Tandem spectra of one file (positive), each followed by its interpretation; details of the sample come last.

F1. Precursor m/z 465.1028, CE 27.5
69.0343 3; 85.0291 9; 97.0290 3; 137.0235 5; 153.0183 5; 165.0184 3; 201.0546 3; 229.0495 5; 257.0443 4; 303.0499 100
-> [M+H]+, C21H20O12, O=c1c(OC2OC(CO)C(O)C(O)C2O)c(-c2ccc(O)c(O)c2)oc2cc(O)cc(O)c12, Hyperoside [level 2] Ambiguous: Isoquercitroside (O=c1c(OC2OC(C(O)CO)C(O)C2O)c(-c2ccc(O)c(O)c2)oc2cc(O)cc(O)c12) fits too.
Peak assignments: 303.0499 C15H11O7+ (C6H10O5 lost); 257.0443 C14H9O5+; 229.0495 C13H9O4+; 201.0546 C12H9O3+; 165.0184 C8H5O4+; 153.0183 C7H5O4+; 137.0235 C7H5O3+; 97.0290 C5H5O2+; 85.0291 C4H5O2+; 69.0343 C4H5O+

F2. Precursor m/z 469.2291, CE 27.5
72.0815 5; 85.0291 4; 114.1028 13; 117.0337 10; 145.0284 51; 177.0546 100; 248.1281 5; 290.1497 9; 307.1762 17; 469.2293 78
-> C21H33N4O8+; most likely C21H32N4O8 as [M+H]+. No structure assigned. Class: Cinnamic acids and derivatives. (p = 0.98).
Structure candidates for C21H32N4O8 [M+H]+, most likely first: COc1cc(C=CC(=O)NCCCCN=C(N)N)ccc1OC1OC(CO)C(O)C(O)C1O (in silico): 16%; something else: 84%
Peak assignments: 469.2293 C21H33N4O8+ precursor; 307.1762 C15H23N4O3+ (C6H10O5 lost); 290.1497 C15H20N3O3+ (C6H13NO5 lost); 248.1281 C14H18NO3+; 177.0546 C10H9O3+; 145.0284 C9H5O2+; 117.0337 C8H5O+; 114.1028 C5H12N3+; 85.0291 C4H5O2+; 72.0815 C4H10N+

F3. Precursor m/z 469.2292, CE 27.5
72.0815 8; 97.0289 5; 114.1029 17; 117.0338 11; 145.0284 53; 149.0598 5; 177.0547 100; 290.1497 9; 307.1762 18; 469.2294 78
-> C21H33N4O8+; most likely C21H32N4O8 as [M+H]+. No structure assigned. Class: Cinnamic acids and derivatives. (p = 0.98).
Structure candidates for C21H32N4O8 [M+H]+, most likely first: COc1cc(C=CC(=O)NCCCCN=C(N)N)ccc1OC1OC(CO)C(O)C(O)C1O (in silico): 16%; something else: 84%
Peak assignments: 469.2294 C21H33N4O8+ precursor; 307.1762 C15H23N4O3+ (C6H10O5 lost); 290.1497 C15H20N3O3+ (C6H13NO5 lost); 177.0547 C10H9O3+; 149.0598 C9H9O2+; 145.0284 C9H5O2+; 117.0338 C8H5O+; 114.1029 C5H12N3+; 97.0289 C5H5O2+; 72.0815 C4H10N+

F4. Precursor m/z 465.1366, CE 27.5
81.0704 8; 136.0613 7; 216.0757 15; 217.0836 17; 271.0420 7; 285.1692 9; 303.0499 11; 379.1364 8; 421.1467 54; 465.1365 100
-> C20H26NaO11+; most likely C20H26O11 as [M+Na]+. No structure assigned. (p = 0.97).
Peak assignments: 465.1365 C20H26NaO11+ precursor; 421.1467 C19H26NaO9+ (CO2 lost); 379.1364 C17H24NaO8+ (C3H2O3 lost); 271.0420 C9H12NaO8+ (C11H14O3 lost); 217.0836 C11H14NaO3+; 216.0757 C11H13NaO3+•; 81.0704 C6H9+

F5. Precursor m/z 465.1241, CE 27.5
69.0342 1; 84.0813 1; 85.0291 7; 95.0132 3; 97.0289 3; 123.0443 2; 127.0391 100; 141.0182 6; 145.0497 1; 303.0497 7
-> Composition C18H25O14+; not identified further. Class: Organooxygen compounds. (p = 0.99).
Peak assignments: 303.0497 C15H11O7+ (C3H14O7 lost); 141.0182 C6H5O4+; 127.0391 C6H7O3+; 85.0291 C4H5O2+

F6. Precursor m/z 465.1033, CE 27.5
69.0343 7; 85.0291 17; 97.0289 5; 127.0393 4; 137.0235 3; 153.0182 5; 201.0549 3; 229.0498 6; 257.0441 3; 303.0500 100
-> Putatively Hyperoside (C21H20O12, [M+H]+): c12c(O)cc(O)cc1oc(-c1ccc(O)c(O)c1)c(OC1OC(CO)C(O)C(O)C1O)c2=O The isomer Isoquercitroside (O=c1c(OC2OC(C(O)CO)C(O)C2O)c(-c2ccc(O)c(O)c2)oc2cc(O)cc(O)c12) fits about as well.
Peak assignments: 303.0500 C15H11O7+ (C6H10O5 lost); 257.0441 C14H9O5+; 229.0498 C13H9O4+; 201.0549 C12H9O3+; 153.0182 C7H5O4+; 137.0235 C7H5O3+; 127.0393 C6H7O3+; 97.0289 C5H5O2+; 85.0291 C4H5O2+; 69.0343 C4H5O+

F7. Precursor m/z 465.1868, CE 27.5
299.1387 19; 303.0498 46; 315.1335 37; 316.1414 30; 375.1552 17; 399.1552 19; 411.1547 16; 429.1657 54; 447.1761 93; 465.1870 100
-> Best ion formula, uncertain: C22H29N2O9+. (p = 0.81).
Peak assignments: 465.1870 C22H29N2O9+ precursor; 447.1761 C22H27N2O8+ (H2O lost); 429.1657 C22H25N2O7+ (2 H2O lost); 411.1547 C22H23N2O6+ (3 H2O lost); 399.1552 C21H23N2O6+ (CH6O3 lost); 375.1552 C19H23N2O6+ (C3H6O3 lost); 316.1414 C17H20N2O4+•; 315.1335 C17H19N2O4+ (C5H10O5 lost); 303.0498 C15H11O7+ (C7H18N2O2 lost); 299.1387 C17H19N2O3+ (C5H10O6 lost)

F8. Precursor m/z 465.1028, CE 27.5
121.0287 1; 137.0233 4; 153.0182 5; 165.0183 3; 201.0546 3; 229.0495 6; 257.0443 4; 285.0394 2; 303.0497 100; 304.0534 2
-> Composition C21H21O12+; not identified further. Class: Flavonoids. (p = 1.00).
Peak assignments: 303.0497 C15H11O7+ (C6H10O5 lost); 229.0495 C13H9O4+; 153.0182 C7H5O4+; 137.0233 C7H5O3+

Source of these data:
Species named by the depositors: Albizia julibrissin
Acquired on: Q Exactive
Study: Reference metabolome of Albizia julibrissin, several tissues, redundant spectra removed
